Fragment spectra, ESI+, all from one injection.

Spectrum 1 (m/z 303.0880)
187.0748=15.6%(C12H11O2+ (loss of C4H4O4)) 215.0695=100.0%(C13H11O3+ (loss of C3H4O3)) 243.0643=7.9%(C14H11O4+ (loss of C2H4O2)) 261.0749=48.6%(C14H13O5+ (loss of C2H2O)) 285.0749=4.1%(C16H13O5+ (loss of H2O))
Identity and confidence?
Ion C16H15O6+, likely [M+H]+ of C16H14O6; structure open. Confidence 0.97. RT 29.4 min.

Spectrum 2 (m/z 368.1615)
112.0394=6.1%(C5H6NO2+) 130.0648=18.6%(C9H8N+) 144.0805=8.1%(C10H10N+) 172.0754=11.4%(C11H10NO+ (loss of C9H12N2O3)) 190.0857=11.1%(C11H12NO2+ (loss of C9H10N2O2)) 217.0963=7.9%(C12H13N2O2+ (loss of C8H9NO2)) 233.1065=29.5%(C16H13N2+ (loss of C4H9NO4)) 248.0938=7.2% 259.0857=26.9%(C17H11N2O+ (loss of C3H11NO3)) 263.1172=9.2%(C17H15N2O+ (loss of C3H7NO3))
264.1249=8.3% 271.0854=5.5%(C18H11N2O+ (loss of C2H11NO3)) 276.1125=46.4%(C17H14N3O+ (loss of C3H8O3)) 291.1119=20.3%(C18H15N2O2+ (loss of C2H7NO2)) 292.1071=42.9%(C17H14N3O2+ (loss of C3H8O2)) 307.1304=22.8% 308.1383=100.0%(C18H18N3O2+ (loss of C2H4O2)) 368.1603=13.1%(precursor)
Identity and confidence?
Ion C20H22N3O4+, likely [M+H]+ of C20H21N3O4; structure open. Confidence 0.92. RT 29.4 min.

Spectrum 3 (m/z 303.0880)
187.0749=17.4%(C12H11O2+ (loss of C4H4O4)) 215.0695=100.0%(C13H11O3+ (loss of C3H4O3)) 243.0643=4.7%(C14H11O4+ (loss of C2H4O2)) 261.0749=50.7%(C14H13O5+ (loss of C2H2O))
Identity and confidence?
Ion C16H15O6+, likely [M+H]+ of C16H14O6; structure open. Confidence 0.97. RT 29.4 min.

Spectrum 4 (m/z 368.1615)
112.0394=6.6%(C5H6NO2+) 130.0650=19.1%(C9H8N+) 144.0804=6.1%(C10H10N+) 172.0753=17.2%(C11H10NO+ (loss of C9H12N2O3)) 190.0857=11.7%(C11H12NO2+ (loss of C9H10N2O2)) 217.0965=11.0%(C12H13N2O2+ (loss of C8H9NO2)) 233.1065=32.7%(C16H13N2+ (loss of C4H9NO4)) 248.0930=10.8%(C13H14NO4+ (loss of C7H8N2)) 259.0857=29.5%(C17H11N2O+ (loss of C3H11NO3)) 263.1175=8.5%(C17H15N2O+ (loss of C3H7NO3))
264.1245=9.0%(C14H18NO4+ (loss of C6H4N2)) 276.1123=47.6%(C17H14N3O+ (loss of C3H8O3)) 291.1118=25.7%(C18H15N2O2+ (loss of C2H7NO2)) 292.1071=50.7%(C17H14N3O2+ (loss of C3H8O2)) 307.1304=24.1% 308.1383=100.0%(C18H18N3O2+ (loss of C2H4O2)) 320.1373=5.5%(C19H18N3O2+ (loss of CH4O2)) 368.1591=13.4%(precursor)
Best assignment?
Ion C20H22N3O4+, likely [M+H]+ of C20H21N3O4; structure open. Confidence 0.92. RT 29.4 min.

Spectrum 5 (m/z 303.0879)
187.0747=18.1%(C12H11O2+ (loss of C4H4O4)) 215.0695=100.0%(C13H11O3+ (loss of C3H4O3)) 243.0642=7.2%(C14H11O4+ (loss of C2H4O2)) 261.0750=51.8%(C14H13O5+ (loss of C2H2O)) 285.0747=4.8%(C16H13O5+ (loss of H2O))
Which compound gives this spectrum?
Ion C16H15O6+, likely [M+H]+ of C16H14O6; structure open. Confidence 0.97. RT 29.5 min.

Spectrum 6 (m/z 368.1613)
112.0395=6.0%(C5H6NO2+) 130.0648=18.8%(C9H8N+) 144.0804=4.9%(C10H10N+) 172.0752=11.9%(C11H10NO+ (loss of C9H12N2O3)) 190.0857=11.0%(C11H12NO2+ (loss of C9H10N2O2)) 217.0962=8.6%(C12H13N2O2+ (loss of C8H9NO2)) 233.1069=25.2%(C16H13N2+ (loss of C4H9NO4)) 248.0935=10.4% 259.0856=24.9%(C17H11N2O+ (loss of C3H11NO3)) 263.1174=8.5%(C17H15N2O+ (loss of C3H7NO3))
264.1244=8.2%(C14H18NO4+ (loss of C6H4N2)) 276.1125=41.0%(C17H14N3O+ (loss of C3H8O3)) 291.1113=23.9%(C18H15N2O2+ (loss of C2H7NO2)) 292.1071=42.5%(C17H14N3O2+ (loss of C3H8O2)) 307.1301=25.0% 308.1383=100.0%(C18H18N3O2+ (loss of C2H4O2)) 320.1372=5.7%(C19H18N3O2+ (loss of CH4O2)) 368.1599=11.7%(precursor)
Best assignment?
Ion C20H22N3O4+, likely [M+H]+ of C20H21N3O4; structure open. Confidence 0.92. RT 29.5 min.

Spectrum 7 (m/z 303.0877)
187.0746=16.2%(C12H11O2+ (loss of C4H4O4)) 215.0696=100.0%(C13H11O3+ (loss of C3H4O3)) 243.0642=5.5%(C14H11O4+ (loss of C2H4O2)) 261.0750=46.3%(C14H13O5+ (loss of C2H2O))
Which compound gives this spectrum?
Ion C16H15O6+, likely [M+H]+ of C16H14O6; structure open. Confidence 0.97. RT 29.5 min.

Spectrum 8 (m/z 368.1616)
112.0395=6.4%(C5H6NO2+) 130.0649=23.0%(C9H8N+) 144.0806=8.8%(C10H10N+) 172.0749=16.7%(C11H10NO+ (loss of C9H12N2O3)) 190.0857=11.1%(C11H12NO2+ (loss of C9H10N2O2)) 217.0966=10.0%(C12H13N2O2+ (loss of C8H9NO2)) 233.1064=33.4%(C16H13N2+ (loss of C4H9NO4)) 248.0934=8.5% 259.0858=29.4%(C17H11N2O+ (loss of C3H11NO3)) 263.1170=8.8%(C17H15N2O+ (loss of C3H7NO3))
264.1244=9.7%(C14H18NO4+ (loss of C6H4N2)) 276.1122=49.7%(C17H14N3O+ (loss of C3H8O3)) 291.1119=22.0%(C18H15N2O2+ (loss of C2H7NO2)) 292.1068=49.6%(C17H14N3O2+ (loss of C3H8O2)) 307.1305=27.0% 308.1382=100.0%(C18H18N3O2+ (loss of C2H4O2)) 320.1371=5.3%(C19H18N3O2+ (loss of CH4O2)) 368.1585=14.4%(precursor)
Which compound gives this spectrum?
Ion C20H22N3O4+, likely [M+H]+ of C20H21N3O4; structure open. Confidence 0.92. RT 29.5 min.

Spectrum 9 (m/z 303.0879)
187.0749=16.8%(C12H11O2+ (loss of C4H4O4)) 215.0696=100.0%(C13H11O3+ (loss of C3H4O3)) 243.0646=6.4%(C14H11O4+ (loss of C2H4O2)) 261.0751=49.1%(C14H13O5+ (loss of C2H2O))
Best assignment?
Ion C16H15O6+, likely [M+H]+ of C16H14O6; structure open. Confidence 0.97. RT 29.5 min.

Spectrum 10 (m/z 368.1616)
112.0395=8.6%(C5H6NO2+) 130.0648=21.3%(C9H8N+) 144.0804=6.9%(C10H10N+) 172.0752=13.0%(C11H10NO+ (loss of C9H12N2O3)) 190.0856=13.0%(C11H12NO2+ (loss of C9H10N2O2)) 217.0964=12.6%(C12H13N2O2+ (loss of C8H9NO2)) 233.1071=27.1%(C16H13N2+ (loss of C4H9NO4)) 248.0938=10.8% 259.0861=24.2%(C17H11N2O+ (loss of C3H11NO3)) 263.1179=9.6%(C17H15N2O+ (loss of C3H7NO3))
264.1251=6.4% 276.1125=46.4%(C17H14N3O+ (loss of C3H8O3)) 291.1118=18.3%(C18H15N2O2+ (loss of C2H7NO2)) 292.1070=40.8%(C17H14N3O2+ (loss of C3H8O2)) 307.1303=25.8% 308.1382=100.0%(C18H18N3O2+ (loss of C2H4O2)) 350.1480=5.0%(C20H20N3O3+ (loss of H2O)) 368.1588=13.3%(precursor)
Which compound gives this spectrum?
Ion C20H22N3O4+, likely [M+H]+ of C20H21N3O4; structure open. Confidence 0.92. RT 29.5 min.

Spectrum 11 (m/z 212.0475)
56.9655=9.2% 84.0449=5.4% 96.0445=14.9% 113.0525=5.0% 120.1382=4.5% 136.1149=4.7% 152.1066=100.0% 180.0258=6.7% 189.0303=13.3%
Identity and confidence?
No annotation. RT 29.5 min.

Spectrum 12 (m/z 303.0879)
187.0750=15.3%(C12H11O2+ (loss of C4H4O4)) 215.0695=100.0%(C13H11O3+ (loss of C3H4O3)) 243.0648=6.0%(C14H11O4+ (loss of C2H4O2)) 261.0749=50.8%(C14H13O5+ (loss of C2H2O))
Identity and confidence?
Ion C16H15O6+, likely [M+H]+ of C16H14O6; structure open. Confidence 0.97. RT 29.5 min.

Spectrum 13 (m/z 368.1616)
112.0393=5.0%(C5H6NO2+) 130.0648=21.1%(C9H8N+) 144.0808=6.7%(C10H10N+) 172.0753=15.6%(C11H10NO+ (loss of C9H12N2O3)) 190.0855=12.8%(C11H12NO2+ (loss of C9H10N2O2)) 217.0960=9.3%(C12H13N2O2+ (loss of C8H9NO2)) 233.1067=33.1%(C16H13N2+ (loss of C4H9NO4)) 248.0930=10.3%(C13H14NO4+ (loss of C7H8N2)) 259.0860=31.8%(C17H11N2O+ (loss of C3H11NO3)) 263.1167=9.5%(C17H15N2O+ (loss of C3H7NO3))
264.1248=12.5% 276.1125=50.1%(C17H14N3O+ (loss of C3H8O3)) 291.1123=19.8%(C18H15N2O2+ (loss of C2H7NO2)) 292.1068=46.5%(C17H14N3O2+ (loss of C3H8O2)) 307.1308=24.8% 308.1384=100.0%(C18H18N3O2+ (loss of C2H4O2)) 350.1491=4.8%(C20H20N3O3+ (loss of H2O)) 368.1601=12.6%(precursor)
Which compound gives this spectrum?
Ion C20H22N3O4+, likely [M+H]+ of C20H21N3O4; structure open. Confidence 0.92. RT 29.5 min.

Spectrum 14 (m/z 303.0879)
187.0746=16.3%(C12H11O2+ (loss of C4H4O4)) 215.0696=100.0%(C13H11O3+ (loss of C3H4O3)) 243.0642=7.6%(C14H11O4+ (loss of C2H4O2)) 261.0750=51.7%(C14H13O5+ (loss of C2H2O))
Which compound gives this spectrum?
Ion C16H15O6+, likely [M+H]+ of C16H14O6; structure open. Confidence 0.97. RT 29.6 min.

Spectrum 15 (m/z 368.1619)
130.0648=21.0%(C9H8N+) 144.0803=7.4%(C10H10N+) 172.0750=12.5%(C11H10NO+ (loss of C9H12N2O3)) 190.0856=11.0%(C11H12NO2+ (loss of C9H10N2O2)) 217.0957=9.9%(C12H13N2O2+ (loss of C8H9NO2)) 233.1066=35.3%(C16H13N2+ (loss of C4H9NO4)) 248.0941=9.8% 259.0861=28.1%(C17H11N2O+ (loss of C3H11NO3)) 263.1172=9.8%(C17H15N2O+ (loss of C3H7NO3)) 264.1252=10.7%
271.0854=5.3%(C18H11N2O+ (loss of C2H11NO3)) 276.1122=44.6%(C17H14N3O+ (loss of C3H8O3)) 291.1119=24.7%(C18H15N2O2+ (loss of C2H7NO2)) 292.1067=45.9%(C17H14N3O2+ (loss of C3H8O2)) 307.1302=25.4% 308.1382=100.0%(C18H18N3O2+ (loss of C2H4O2)) 320.1376=5.6%(C19H18N3O2+ (loss of CH4O2)) 368.1594=13.3%(precursor)
Identity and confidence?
Ion C20H22N3O4+, likely [M+H]+ of C20H21N3O4; structure open. Confidence 0.92. RT 29.6 min.

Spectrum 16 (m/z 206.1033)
69.0341=34.6%(C4H5O+ (loss of C4H11NO4)) 73.0290=100.0%(C3H5O2+ (loss of C5H11NO3)) 88.0761=17.1%(C4H10NO+ (loss of C4H6O4)) 114.0917=6.3%(C6H12NO+ (loss of C2H4O4)) 134.0807=5.9%(C5H12NO3+ (loss of C3H4O2)) 160.0963=73.9%(C7H14NO3+ (loss of CH2O2)) 188.1071=20.2% 206.1012=37.7%(precursor)
Identity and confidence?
Best ion formula, uncertain: C8H16NO5+. Confidence 0.61. RT 29.6 min.

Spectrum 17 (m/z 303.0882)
187.0747=17.2%(C12H11O2+ (loss of C4H4O4)) 215.0696=100.0%(C13H11O3+ (loss of C3H4O3)) 243.0642=8.0%(C14H11O4+ (loss of C2H4O2)) 261.0750=48.3%(C14H13O5+ (loss of C2H2O))
What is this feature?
Ion formula C16H15O6+; adduct and structure open. Confidence 1.00. RT 29.6 min.

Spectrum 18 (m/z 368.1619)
112.0392=6.4%(C5H6NO2+) 130.0648=20.7%(C9H8N+) 144.0804=6.9%(C10H10N+) 172.0754=15.4%(C11H10NO+ (loss of C9H12N2O3)) 190.0856=10.8%(C11H12NO2+ (loss of C9H10N2O2)) 217.0962=8.3%(C12H13N2O2+ (loss of C8H9NO2)) 233.1066=33.1%(C16H13N2+ (loss of C4H9NO4)) 248.0937=10.1% 259.0858=27.6%(C17H11N2O+ (loss of C3H11NO3)) 263.1175=8.6%(C17H15N2O+ (loss of C3H7NO3))
264.1255=11.4% 271.0856=6.1%(C18H11N2O+ (loss of C2H11NO3)) 276.1123=42.9%(C17H14N3O+ (loss of C3H8O3)) 291.1116=21.0%(C18H15N2O2+ (loss of C2H7NO2)) 292.1068=41.8%(C17H14N3O2+ (loss of C3H8O2)) 307.1301=25.4% 308.1383=100.0%(C18H18N3O2+ (loss of C2H4O2)) 368.1599=12.5%(precursor)
Best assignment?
Ion C20H22N3O4+, likely [M+H]+ of C20H21N3O4; structure open. Confidence 0.92. RT 29.6 min.

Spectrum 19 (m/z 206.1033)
69.0342=41.5%(C4H5O+ (loss of C4H11NO4)) 73.0291=100.0%(C3H5O2+ (loss of C5H11NO3)) 88.0762=15.3%(C4H10NO+ (loss of C4H6O4)) 114.0924=7.6%(C6H12NO+ (loss of C2H4O4)) 160.0963=75.9%(C7H14NO3+ (loss of CH2O2)) 188.1065=15.0% 198.7731=4.4% 206.1008=30.5%(precursor)
Annotation?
Best ion formula, uncertain: C8H16NO5+. Confidence 0.61. RT 29.6 min.

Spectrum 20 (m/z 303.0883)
187.0751=15.1%(C12H11O2+ (loss of C4H4O4)) 215.0696=100.0%(C13H11O3+ (loss of C3H4O3)) 243.0636=6.5%(C14H11O4+ (loss of C2H4O2)) 258.0750=5.3% 261.0749=50.3%(C14H13O5+ (loss of C2H2O))
Best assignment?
Ion C16H15O6+, likely [M+H]+ of C16H14O6; structure open. Confidence 0.97. RT 29.6 min.

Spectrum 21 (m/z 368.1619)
130.0648=21.8%(C9H8N+) 144.0803=8.8%(C10H10N+) 172.0749=14.7%(C11H10NO+ (loss of C9H12N2O3)) 190.0862=12.1%(C11H12NO2+ (loss of C9H10N2O2)) 217.0970=8.8%(C12H13N2O2+ (loss of C8H9NO2)) 233.1067=33.5%(C16H13N2+ (loss of C4H9NO4)) 248.0940=11.2% 249.1018=6.1%(C16H13N2O+ (loss of C4H9NO3)) 259.0856=24.4%(C17H11N2O+ (loss of C3H11NO3)) 263.1166=9.7%(C17H15N2O+ (loss of C3H7NO3))
264.1252=6.9% 276.1125=41.4%(C17H14N3O+ (loss of C3H8O3)) 291.1118=19.8%(C18H15N2O2+ (loss of C2H7NO2)) 292.1068=46.7%(C17H14N3O2+ (loss of C3H8O2)) 307.1304=23.4% 308.1381=100.0%(C18H18N3O2+ (loss of C2H4O2)) 320.1365=6.9%(C19H18N3O2+ (loss of CH4O2)) 368.1591=12.3%(precursor)
Annotation?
Ion C20H22N3O4+, likely [M+H]+ of C20H21N3O4; structure open. Confidence 0.92. RT 29.6 min.

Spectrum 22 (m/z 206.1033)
69.0341=27.5%(C4H5O+ (loss of C4H11NO4)) 73.0290=100.0%(C3H5O2+ (loss of C5H11NO3)) 88.0760=15.3%(C4H10NO+ (loss of C4H6O4)) 114.0913=9.7%(C6H12NO+ (loss of C2H4O4)) 134.0810=7.8%(C5H12NO3+ (loss of C3H4O2)) 160.0963=73.0%(C7H14NO3+ (loss of CH2O2)) 188.1058=11.5% 206.1003=26.2%(precursor)
Annotation?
Best ion formula, uncertain: C8H16NO5+. Confidence 0.61. RT 29.6 min.

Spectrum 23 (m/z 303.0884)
187.0752=15.5%(C12H11O2+ (loss of C4H4O4)) 215.0695=100.0%(C13H11O3+ (loss of C3H4O3)) 243.0651=6.2%(C14H11O4+ (loss of C2H4O2)) 257.0911=6.2% 261.0750=51.1%(C14H13O5+ (loss of C2H2O)) 285.0748=4.1%(C16H13O5+ (loss of H2O))
Best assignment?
Ion C16H15O6+, likely [M+H]+ of C16H14O6; structure open. Confidence 0.96. RT 29.6 min.

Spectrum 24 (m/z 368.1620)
130.0648=19.8%(C9H8N+) 144.0804=7.0%(C10H10N+) 172.0750=13.0%(C11H10NO+ (loss of C9H12N2O3)) 190.0854=12.0%(C11H12NO2+ (loss of C9H10N2O2)) 207.0914=4.6%(C14H11N2+ (loss of C6H11NO4)) 217.0957=7.6%(C12H13N2O2+ (loss of C8H9NO2)) 233.1068=30.0%(C16H13N2+ (loss of C4H9NO4)) 248.0946=8.8% 259.0856=24.0%(C17H11N2O+ (loss of C3H11NO3)) 263.1172=13.2%(C17H15N2O+ (loss of C3H7NO3))
264.1246=8.9%(C14H18NO4+ (loss of C6H4N2)) 276.1123=40.2%(C17H14N3O+ (loss of C3H8O3)) 291.1114=23.7%(C18H15N2O2+ (loss of C2H7NO2)) 292.1070=44.9%(C17H14N3O2+ (loss of C3H8O2)) 307.1305=20.8% 308.1383=100.0%(C18H18N3O2+ (loss of C2H4O2)) 320.1378=6.3%(C19H18N3O2+ (loss of CH4O2)) 368.1595=14.3%(precursor)
Identity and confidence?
Ion C20H22N3O4+, likely [M+H]+ of C20H21N3O4; structure open. Confidence 0.92. RT 29.6 min.

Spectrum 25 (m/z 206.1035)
69.0342=33.6%(C4H5O+ (loss of C4H11NO4)) 73.0290=100.0%(C3H5O2+ (loss of C5H11NO3)) 81.9090=4.1% 88.0761=12.9%(C4H10NO+ (loss of C4H6O4)) 114.0912=11.4%(C6H12NO+ (loss of C2H4O4)) 134.0811=5.2%(C5H12NO3+ (loss of C3H4O2)) 160.0964=80.7%(C7H14NO3+ (loss of CH2O2)) 188.1064=13.4% 206.1006=31.9%(precursor)
Identity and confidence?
Best ion formula, uncertain: C8H16NO5+. Confidence 0.61. RT 29.6 min.

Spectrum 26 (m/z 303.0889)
136.0757=5.8% 187.0750=16.7%(C12H11O2+ (loss of C4H4O4)) 215.0696=100.0%(C13H11O3+ (loss of C3H4O3)) 222.0542=4.5% 240.0646=5.1% 243.0638=8.4%(C14H11O4+ (loss of C2H4O2)) 257.0914=10.1% 258.0750=13.0% 261.0750=46.4%(C14H13O5+ (loss of C2H2O)) 286.0700=4.7%
Which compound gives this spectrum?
Ion C16H15O6+, likely [M+H]+ of C16H14O6; structure open. Confidence 0.94. RT 29.6 min.

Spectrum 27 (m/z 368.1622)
130.0648=18.1%(C9H8N+) 138.0910=5.5%(C8H12NO+) 144.0802=7.1%(C10H10N+) 172.0750=12.3%(C11H10NO+ (loss of C9H12N2O3)) 190.0857=10.8%(C11H12NO2+ (loss of C9H10N2O2)) 217.0970=10.0%(C12H13N2O2+ (loss of C8H9NO2)) 233.1065=32.3%(C16H13N2+ (loss of C4H9NO4)) 248.0939=8.3% 259.0857=27.3%(C17H11N2O+ (loss of C3H11NO3)) 263.1164=8.8%(C17H15N2O+ (loss of C3H7NO3))
264.1250=8.8% 276.1125=45.8%(C17H14N3O+ (loss of C3H8O3)) 291.1121=21.5%(C18H15N2O2+ (loss of C2H7NO2)) 292.1069=42.4%(C17H14N3O2+ (loss of C3H8O2)) 307.1303=22.0% 308.1383=100.0%(C18H18N3O2+ (loss of C2H4O2)) 320.1370=6.0%(C19H18N3O2+ (loss of CH4O2)) 368.1581=12.0%(precursor)
Best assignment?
Ion C20H22N3O4+, likely [M+H]+ of C20H21N3O4; structure open. Confidence 0.92. RT 29.6 min.

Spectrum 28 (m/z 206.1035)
69.0342=35.6%(C4H5O+ (loss of C4H11NO4)) 73.0291=100.0%(C3H5O2+ (loss of C5H11NO3)) 88.0760=14.4%(C4H10NO+ (loss of C4H6O4)) 114.0912=4.8%(C6H12NO+ (loss of C2H4O4)) 160.0964=75.4%(C7H14NO3+ (loss of CH2O2)) 188.0921=4.6%(C8H14NO4+ (loss of H2O)) 188.1071=13.2% 206.1005=37.4%(precursor)
What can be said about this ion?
Best ion formula, uncertain: C8H16NO5+. Confidence 0.61. RT 29.7 min.

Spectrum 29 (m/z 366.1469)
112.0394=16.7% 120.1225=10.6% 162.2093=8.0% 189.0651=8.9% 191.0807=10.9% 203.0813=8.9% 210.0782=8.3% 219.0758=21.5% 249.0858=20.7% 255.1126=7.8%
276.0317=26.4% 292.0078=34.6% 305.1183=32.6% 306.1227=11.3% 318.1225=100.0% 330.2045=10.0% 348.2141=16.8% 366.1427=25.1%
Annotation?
Not annotated. RT 29.7 min.

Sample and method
Source: Streptomyces coelicolor
Mass spectrometer: Diones UltiMate 3000
Preparation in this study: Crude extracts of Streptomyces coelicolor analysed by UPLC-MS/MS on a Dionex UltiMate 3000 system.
Study: Streptomyces data August 2019
